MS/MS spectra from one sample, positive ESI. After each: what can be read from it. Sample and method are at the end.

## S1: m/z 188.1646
171.138 100 C10H19O2+ loss of NH3
127.112 50 C8H15O+ loss of C2H7NO
76.076 48 C3H10NO+
188.165 35 precursor
170.154 30 C10H20NO+ loss of H2O
109.101 24 C8H13+ loss of C2H9NO2
146.060 12
174.055 5
110.060 2
Assignment: Composition C10H22NO2+; not identified further. Eluted at 6.4 min.

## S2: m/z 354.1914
145.086 100 C7H13O3+
319.155 76 C18H23O5+ loss of H2O + NH3
337.164 64 C18H25O6+ loss of NH3
291.160 39 C17H23O4+ loss of CH5NO2
273.149 32 C17H21O3+ loss of CH7NO3
301.144 27 C18H21O4+ loss of 2 H2O + NH3
259.133 22 C16H19O3+ loss of C2H9NO3
245.154 17 C16H21O2+
305.139 16 C17H21O5+ loss of CH7NO
319.191 15
Assignment: Ion C18H28NO6+, likely [M+NH4]+ of C18H24O6; structure open. Eluted at 6.8 min.

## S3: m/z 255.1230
195.102 100 C11H15O3+ loss of C2H4O2
181.086 62 C10H13O3+ loss of C3H6O2
135.081 40 C9H11O+
121.065 10 C8H9O+
177.091 8 C11H13O2+ loss of C2H6O3
209.117 8 C12H17O3+ loss of CH2O2
163.076 8 C10H11O2+ loss of C3H8O3
255.121 6 precursor
159.081 4
149.096 4
Assignment: Ion C13H19O5+, likely [M+H]+ of C13H18O5; structure open. Eluted at 6.4 min.

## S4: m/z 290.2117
91.054 100 C7H7+
131.086 99 C10H11+
290.212 98 precursor
117.070 95 C9H9+
237.164 40 C18H21+ loss of 2 H2O + NH3
272.201 31 C18H26NO+ loss of H2O
143.086 28 C11H11+
129.070 25 C10H9+
181.101 24
105.070 22 C8H9+
Assignment: Composition C18H28NO2+; not identified further. Eluted at 6.5 min.

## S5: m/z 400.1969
365.159 100 C19H25O7+ loss of H2O + NH3
305.138 61 C17H21O5+ loss of C2H9NO3
351.144 55 C18H23O7+ loss of CH7NO
333.133 53 C18H21O6+ loss of CH9NO2
319.154 52 C18H23O5+ loss of CH7NO3
287.128 52 C17H19O4+
383.170 48 C19H27O8+ loss of NH3
337.164 47 C18H25O6+ loss of CH5NO2
347.148 47 C19H23O6+ loss of 2 H2O + NH3
245.117 40
Assignment: Ion C19H30NO8+, likely [M+NH4]+ of C19H26O8; structure open. Eluted at 6.6 min.

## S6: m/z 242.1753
161.133 100 C12H17+ loss of CH7NO3
179.143 60 C12H19O+ loss of CH5NO2
189.128 40 C13H17O+ loss of 2 H2O + NH3
225.149 38 C13H21O3+ loss of NH3
207.138 32 C13H19O2+ loss of H2O + NH3
95.086 30 C7H11+
123.081 28 C8H11O+
242.174 26 precursor
171.117 24 C13H15+ loss of H9NO3
119.086 20 C9H11+
Assignment: Composition C13H24NO3+; not identified further. Eluted at 6.3 min.

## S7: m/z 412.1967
377.160 100 C20H25O7+ loss of H2O + NH3
395.171 61 C20H27O8+ loss of NH3
331.155 56 C19H23O5+ loss of CH7NO3
349.166 53 C19H25O6+ loss of CH5NO2
317.139 50 C18H21O5+ loss of C2H9NO3
359.150 42 C20H23O6+ loss of 2 H2O + NH3
363.145 42 C19H23O7+ loss of CH7NO
345.134 39 C19H21O6+ loss of CH9NO2
299.129 38 C18H19O4+
377.199 36
Assignment: Ion C20H30NO8+, likely [M+NH4]+ of C20H26O8; structure open. Eluted at 6.5 min.

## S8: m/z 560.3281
117.055 100 C5H9O3+
113.060 67 C6H9O2+
101.060 21 C5H9O2+
145.086 16 C7H13O3+
89.060 12 C4H9O2+
161.081 10 C7H13O4+
133.086 8 C6H13O3+
87.044 5 C4H7O2+
103.039 5 C4H7O3+
560.330 4 precursor
Assignment: Ion C24H50NO13+, likely [M+NH4]+ of C24H46O13; structure open. Eluted at 6.3 min.
Structure candidates for C24H46O13 [M+NH4]+, most likely first: 37% CCOC(=O)CCOCCOCCOCCOCCOCCOCCOCCOCCOCC(=O)OC; 13% COC(=O)CCOCCOCCOCCOCCOCCOCCOCCOCCOCCC(=O)OC; 8% CCOC(=O)CCOCCOCCOCCOCCOCCOCCOCCOCCOCCC(=O)O; 42% other

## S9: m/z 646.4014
99.044 100 C5H7O2+
89.060 67 C4H9O2+
133.086 42 C6H13O3+
215.128 18 C11H19O4+
99.081 16 C6H11O+
87.044 12 C4H7O2+
81.070 8 C6H9+
177.112 8 C8H17O4+
143.107 8 C8H15O2+
137.060 7 C8H9O2+
Assignment: Ion C29H60NO14+, likely [M+NH4]+ of C29H56O14; structure open. Likely class: Carboxylic acids and derivatives. Eluted at 6.6 min.
Structure candidates for C29H56O14 [M+NH4]+, most likely first: 21% C#CCOCCOCCOCCOCCOCCOCCOCCOCCOCCOCCOCCOCCOCCO; 79% other

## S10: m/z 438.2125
403.176 100 C22H27O7+ loss of H2O + NH3
421.191 65
385.165 46 C22H25O6+ loss of 2 H2O + NH3
357.170 44 C21H25O5+ loss of CH7NO3
375.181 37 C21H27O6+ loss of CH5NO2
343.155 34 C20H23O5+ loss of C2H9NO3
339.159 28 C21H23O4+ loss of CH9NO4
325.144 25 C20H21O4+
371.150 24 C21H23O6+ loss of CH9NO2
389.162 24
Assignment: Ion C22H32NO8+, likely [M+NH4]+ of C22H28O8; structure open. Eluted at 6.4 min.

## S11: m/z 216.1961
163.148 100 C12H19+ loss of 2 H2O + NH3
181.159 48 C12H21O+ loss of H2O + NH3
83.086 44 C6H11+
97.101 36 C7H13+
107.086 34 C8H11+
81.070 31 C6H9+
121.101 27 C9H13+ loss of C3H13NO2
198.185 23 C12H24NO+ loss of H2O
95.086 22 C7H11+
111.081 17 C7H11O+
Assignment: Composition C12H26NO2+; not identified further. Eluted at 6.6 min.

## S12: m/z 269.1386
209.117 100 C12H17O3+ loss of C2H4O2
111.044 98 C6H7O2+
191.107 90 C12H15O2+ loss of C2H6O3
237.112 87 C13H17O4+ loss of CH4O
177.091 83 C11H13O2+ loss of C3H8O3
195.102 75 C11H15O3+ loss of C3H6O2
205.086 63 C12H13O3+ loss of C2H8O2
226.147 51
135.117 49 C10H15+
135.081 36 C9H11O+
Assignment: Composition C14H21O5+; not identified further. Eluted at 6.3 min.

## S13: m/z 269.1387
191.107 100 C12H15O2+ loss of C2H6O3
177.091 61 C11H13O2+ loss of C3H8O3
131.086 46 C10H11+
159.081 44 C11H11O+
237.112 34 C13H17O4+ loss of CH4O
205.086 33 C12H13O3+ loss of C2H8O2
117.070 28 C9H9+
195.102 25 C11H15O3+ loss of C3H6O2
163.076 21 C10H11O2+
219.102 17 C13H15O3+ loss of CH6O2
Assignment: Ion C14H21O5+, likely [M+H]+ of C14H20O5; structure open. Eluted at 6.7 min.

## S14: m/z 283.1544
155.107 100 C9H15O2+
181.086 64 C10H13O3+
223.133 62 C13H19O3+ loss of C2H4O2
113.096 59 C7H13O+
265.143 46 C15H21O4+ loss of H2O
107.086 39 C8H11+
205.123 34 C13H17O2+ loss of C2H6O3
97.065 33 C6H9O+
113.060 30 C6H9O2+
225.112 27 C12H17O4+ loss of C3H6O
Assignment: Composition C15H23O5+; not identified further. Eluted at 6.5 min.

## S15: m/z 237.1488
237.149 100 precursor
159.117 25 C12H15+ loss of C2H6O3
181.086 13 C10H13O3+ loss of C4H8
219.138 9 C14H19O2+ loss of H2O
163.076 8 C10H11O2+ loss of C4H10O
177.127 8 C12H17O+ loss of C2H4O2
135.081 5 C9H11O+
121.065 5 C8H9O+
137.060 5 C8H9O2+
131.086 4 C10H11+
Assignment: Ion C14H21O3+, likely [M+H]+ of C14H20O3; structure open. Eluted at 6.5 min.

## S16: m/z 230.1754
114.092 100 C6H12NO+
146.118 19 C7H16NO2+ loss of C5H8O
156.139 14 C9H18NO+ loss of C3H6O2
129.091 6 C7H13O2+
195.138 5 C12H19O2+ loss of H2O + NH3
163.076 4
135.081 3
213.112 3
230.174 3 precursor
177.128 2
Assignment: Composition C12H24NO3+; not identified further. Eluted at 6.7 min.
Structure candidates for C12H23NO3 [M+H]+, most likely first: 11% 6-(hexanoylamino)hexanoic acid, CCCCCC(=O)NCCCCCC(=O)O; 89% other

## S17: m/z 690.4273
99.044 100 C5H7O2+
89.060 85 C4H9O2+
133.086 54 C6H13O3+
99.081 18 C6H11O+
87.044 15 C4H7O2+
177.112 12 C8H17O4+
81.070 8 C6H9+
143.107 6 C8H15O2+
215.128 6 C11H19O4+
117.055 5 C5H9O3+
Assignment: Ion C31H64NO15+, likely [M+NH4]+ of C31H60O15; structure open. Eluted at 6.7 min.
Structure candidates for C31H60O15 [M+NH4]+, most likely first: 19% C#CCOCCOCCOCCOCCOCCOCCOCCOCCOCCOCCOCCOCCOCCOCCO; 6% C=CC(=O)OCCOCCOCCOCCOCCOCCOCCOCCOCCOCCOCCOCCOCCOCC; 75% other

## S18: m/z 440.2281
405.192 100 C22H29O7+ loss of H2O + NH3
387.181 65 C22H27O6+ loss of 2 H2O + NH3
359.186 54 C21H27O5+ loss of CH7NO3
405.152 49
345.171 43 C20H25O5+ loss of C2H9NO3
345.133 41 C19H21O6+ loss of C3H13NO2
423.154 40
327.160 38 C20H23O4+
373.166 37 C21H25O6+ loss of CH9NO2
423.204 37
Assignment: Ion C22H34NO8+, likely [M+NH4]+ of C22H30O8; structure open. Eluted at 6.6 min.

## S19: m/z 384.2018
349.165 100 C19H25O6+ loss of H2O + NH3
367.176 69 C19H27O7+ loss of NH3
331.154 55 C19H23O5+ loss of 2 H2O + NH3
303.159 52 C18H23O4+ loss of CH7NO3
321.170 49 C18H25O5+ loss of CH5NO2
289.144 45 C17H21O4+ loss of C2H9NO3
335.149 43 C18H23O6+ loss of CH7NO
317.139 42 C18H21O5+ loss of CH9NO2
271.133 38 C17H19O3+
243.138 37 C16H19O2+
Assignment: Ion C19H30NO7+, likely [M+NH4]+ of C19H26O7; structure open. Eluted at 6.6 min.

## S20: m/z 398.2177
127.075 100 C7H11O2+
117.055 71 C5H9O3+
363.181 50 C20H27O6+ loss of H2O + NH3
345.170 38 C20H25O5+ loss of 2 H2O + NH3
303.159 29 C18H23O4+ loss of C2H9NO3
115.075 21 C6H11O2+
363.143 19
317.175 14 C19H25O4+ loss of CH7NO3
381.154 14
335.149 13 C18H23O6+ loss of C2H9NO
Assignment: Ion C20H32NO7+, likely [M+NH4]+ of C20H28O7; structure open. Eluted at 6.6 min.

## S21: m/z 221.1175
161.096 100 C11H13O+ loss of C2H4O2
165.055 56 C9H9O3+ loss of C4H8
203.107 48 C13H15O2+ loss of H2O
85.029 36 C4H5O2+
137.096 26 C9H13O+ loss of C4H4O2
221.117 21 precursor
163.075 14 C10H11O2+ loss of C3H6O
83.049 12 C5H7O+
189.055 5
133.101 5 C10H13+ loss of C3H4O3
Assignment: Composition C13H17O3+; not identified further. Eluted at 6.5 min.

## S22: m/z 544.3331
117.055 100 C5H9O3+
87.044 23 C4H7O2+
89.060 15 C4H9O2+
129.091 12 C7H13O2+
161.081 11 C7H13O4+
133.086 10 C6H13O3+
85.065 9 C5H9O+
160.134 8 C8H18NO2+
544.332 5 precursor
155.107 5 C9H15O2+
Assignment: Ion C24H50NO12+, likely [M+NH4]+ of C24H46O12; structure open. Eluted at 6.4 min.
Structure candidates for C24H46O12 [M+NH4]+, most likely first: 39% C=CCOCCOCCOCCOCCOCCOCCOCCOCCOCCOCC(=O)OC; 3% COC(=O)COCCOCCOCCOCCOCCOCCOCCOCCOC1CCCCO1; 58% other

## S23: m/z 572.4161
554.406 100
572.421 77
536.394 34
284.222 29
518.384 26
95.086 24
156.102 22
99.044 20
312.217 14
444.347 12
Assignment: No annotation. Eluted at 6.7 min.

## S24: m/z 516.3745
133.086 100 C6H13O3+
115.076 67 C6H11O2+
173.118 53 C9H17O3+
155.107 52 C9H15O2+
75.044 52 C3H7O2+
191.128 47 C9H19O4+
113.060 38 C6H9O2+
117.091 35 C6H13O2+
89.060 27 C4H9O2+
99.081 24 C6H11O+
Assignment: Ion C24H54NO10+, likely [M+NH4]+ of C24H50O10; structure open. Eluted at 6.4 min.

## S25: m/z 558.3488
99.044 100 C5H7O2+
89.060 58 C4H9O2+
133.086 41 C6H13O3+
99.081 22 C6H11O+
87.044 11 C4H7O2+
81.070 11 C6H9+
143.107 9 C8H15O2+
177.113 8 C8H17O4+
117.055 7 C5H9O3+
303.181 6 C15H27O6+
Assignment: Ion C25H52NO12+, likely [M+NH4]+ of C25H48O12; structure open. Eluted at 6.5 min.

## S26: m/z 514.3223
89.060 100 C4H9O2+
99.044 99 C5H7O2+
133.086 76 C6H13O3+
99.081 29 C6H11O+
303.181 21
81.070 19 C6H9+
87.044 19 C4H7O2+
497.296 12 C23H45O11+ loss of NH3
347.207 12
177.112 12 C8H17O4+
Assignment: Ion C23H48NO11+, likely [M+NH4]+ of C23H44O11; structure open. Eluted at 6.3 min.

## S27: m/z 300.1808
283.154 100 C15H23O5+ loss of NH3
265.144 56 C15H21O4+ loss of H2O + NH3
223.133 40 C13H19O3+ loss of C2H7NO2
181.086 23 C10H13O3+
225.112 19 C12H17O4+ loss of C3H9NO
205.123 12 C13H17O2+ loss of C2H9NO3
107.086 11 C8H11+
113.060 10 C6H9O2+
181.122 10 C11H17O2+
207.102 10 C12H15O3+ loss of C3H11NO2
Assignment: Ion C15H26NO5+, likely [M+NH4]+ of C15H22O5; structure open. Eluted at 6.8 min.

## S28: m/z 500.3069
117.055 100 C5H9O3+
87.044 22 C4H7O2+
89.060 19 C4H9O2+
465.167 14
129.091 12 C7H13O2+
133.086 12 C6H13O3+
109.065 11 C7H9O+
447.214 10
161.081 10 C7H13O4+
155.107 10 C9H15O2+
Assignment: Ion C22H46NO11+, likely [M+NH4]+ of C22H42O11; structure open. Eluted at 6.3 min.
Structure candidates for C22H42O11 [M+NH4]+, most likely first: 26% C=CCOCCOCCOCCOCCOCCOCCOCCOCCOCC(=O)OC; 74% other

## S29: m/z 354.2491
143.107 100 C8H15O2+
111.081 38 C7H11O+
83.086 32 C6H11+
319.154 19
337.165 15
89.060 11 C4H9O2+
155.107 11 C9H15O2+
291.159 10
273.149 8
195.123 6 C8H19O5+
Assignment: Ion C16H36NO7+, likely [M+NH4]+ of C16H32O7; structure open. Eluted at 6.7 min.

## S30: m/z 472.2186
117.055 100 C5H9O3+
437.182 41 C22H29O9+ loss of H2O + NH3
89.060 38 C4H9O2+
359.149 33 C20H23O6+
419.165 32
377.161 31 C20H25O7+ loss of C2H9NO3
405.153 28
391.178 26
145.086 23 C7H13O3+
131.071 22 C6H11O3+
Assignment: Ion C22H34NO10+, likely [M+NH4]+ of C22H30O10; structure open. Eluted at 6.3 min.

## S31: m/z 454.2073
419.170 100 C22H27O8+ loss of H2O + NH3
401.196 60
419.210 57
359.149 56 C20H23O6+ loss of C2H9NO3
437.176 55
405.151 50
373.164 47 C21H25O6+ loss of CH7NO3
391.175 44 C21H27O7+ loss of CH5NO2
387.140 43
341.138 42 C20H21O5+
Assignment: Composition C22H32NO9+; not identified further. Eluted at 6.7 min.

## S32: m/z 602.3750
99.044 100 C5H7O2+
89.060 90 C4H9O2+
133.086 63 C6H13O3+
99.081 24 C6H11O+
87.044 16 C4H7O2+
177.112 13 C8H17O4+
81.070 11 C6H9+
117.055 7 C5H9O3+
143.107 7 C8H15O2+
303.181 7 C15H27O6+
Assignment: Ion C27H56NO13+, likely [M+NH4]+ of C27H52O13; structure open. Eluted at 6.5 min.

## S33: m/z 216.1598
184.133 100 C10H18NO2+ loss of CH4O
121.101 45 C9H13+ loss of C2H9NO3
139.112 37 C9H15O+ loss of C2H7NO2
138.128 15 C9H16N+ loss of C2H6O3
166.123 14 C10H16NO+ loss of CH6O2
149.096 12 C10H13O+ loss of CH9NO2
93.070 10 C7H9+
156.138 9 C9H18NO+ loss of C2H4O2
81.070 9 C6H9+
97.101 6 C7H13+
Assignment: Ion C11H22NO3+, likely [M+H]+ of C11H21NO3; structure open. Likely class: Fatty Acyls. Eluted at 6.4 min.

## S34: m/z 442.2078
117.055 100 C5H9O3+
127.075 85 C7H11O2+
407.172 45
215.167 45 C15H21N+•
393.154 31
347.151 31
115.075 30 C6H11O2+
375.145 29 C20H23O7+ loss of CH9NO2
329.140 26 C19H21O5+
425.178 25
Assignment: Composition C21H32NO9+; not identified further. Eluted at 6.7 min.

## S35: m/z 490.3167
490.317 100 precursor
110.097 100 C7H12N+
472.306 37 C28H42NO5+ loss of H2O
416.316 9 C26H42NO3+ loss of C2H2O3
93.070 6 C7H9+
81.070 3
454.295 3
150.128 3
82.065 3
462.322 2
Assignment: Composition C28H44NO6+; not identified further. Eluted at 6.6 min.

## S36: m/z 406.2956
406.296 100 precursor
388.285 22 C24H38NO3+ loss of H2O
256.155 17 C13H22NO4+
180.138 9 C11H18NO+
158.081 9 C7H12NO3+
184.097 4 C9H14NO3+
93.070 4 C7H9+
95.086 4 C7H11+
312.269 4 C22H34N+ loss of C2H6O4
81.070 4 C6H9+
Assignment: Composition C24H40NO4+; not identified further. Eluted at 6.7 min.

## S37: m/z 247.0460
230.043 100 C10H14O2S2+•
247.046 71 precursor
232.023 43 C9H12O3S2+•
215.020 16 C9H11O2S2+ loss of CH4O
184.056 12 C9H12O2S+•
216.999 5 C8H9O3S2+ loss of C2H6
169.032 5 C8H9O2S+ loss of C2H6OS
191.070 4
165.091 3
187.112 2
Assignment: Ion C10H15O3S2+, likely [M+H]+ of C10H14O3S2; structure open. Likely class: Benzene and substituted derivatives. Eluted at 6.4 min.
Structure candidates for C10H14O3S2 [M+H]+, most likely first: 22% COc1cc([S+](C)[O-])c(OC)cc1SC (in silico); 78% other

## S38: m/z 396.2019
361.165 100 C20H25O6+ loss of H2O + NH3
379.176 81 C20H27O7+ loss of NH3
315.159 54 C19H23O4+ loss of CH7NO3
343.154 51 C20H23O5+ loss of 2 H2O + NH3
333.170 40 C19H25O5+ loss of CH5NO2
301.144 38 C18H21O4+ loss of C2H9NO3
283.133 26 C18H19O3+
319.154 25 C18H23O5+ loss of C2H7NO2
167.107 25 C10H15O2+
255.138 25 C17H19O2+
Assignment: Ion C20H30NO7+, likely [M+NH4]+ of C20H26O7; structure open. Eluted at 6.4 min.

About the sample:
Source given for the study: Ocean Environmental Samples
Instrument: Q Exactive
Method: Q Exactive
Study: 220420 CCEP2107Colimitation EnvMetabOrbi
